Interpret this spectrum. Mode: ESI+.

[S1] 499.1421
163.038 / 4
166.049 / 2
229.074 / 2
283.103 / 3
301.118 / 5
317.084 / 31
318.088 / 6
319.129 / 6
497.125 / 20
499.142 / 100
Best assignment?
Likely formula C20H28O13 ([M+Na]+, ion C20H28NaO13+). Estimated probability 0.94. Retention 2.1 min.
Annotated peaks: 163.038: C9H7O3+ | 317.084: C11H18NaO9+ | 499.142: precursor
Chance of each structure for C20H28O13 [M+Na]+: 0.12 COC(=O)c1ccc(OC2OC(CO)C(O)C(O)C2OC2OCC(O)(CO)C2O)c(OC)c1 | 0.06 Primulaverin, COC(=O)c1cc(OC)ccc1OC1OC(COC2OCC(O)C(O)C2O)C(O)C(O)C1O | 0.05 COc1cc(OC2OC(COC3OCC(O)(CO)C3O)C(O)C(O)C2O)cc(O)c1C(C)=O | 0.05 Primeverin, COC(=O)c1ccc(OC)cc1OC1OC(COC2OCC(O)C(O)C2O)C(O)C(O)C1O | 0.72 other

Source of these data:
Source given for the study: food metagenome
MS platform: maXis
Material: food and beverage
Method: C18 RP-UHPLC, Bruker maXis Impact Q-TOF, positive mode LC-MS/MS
Extract: ethanol
Study: Global Foodomics dataset 3500
Keywords: food
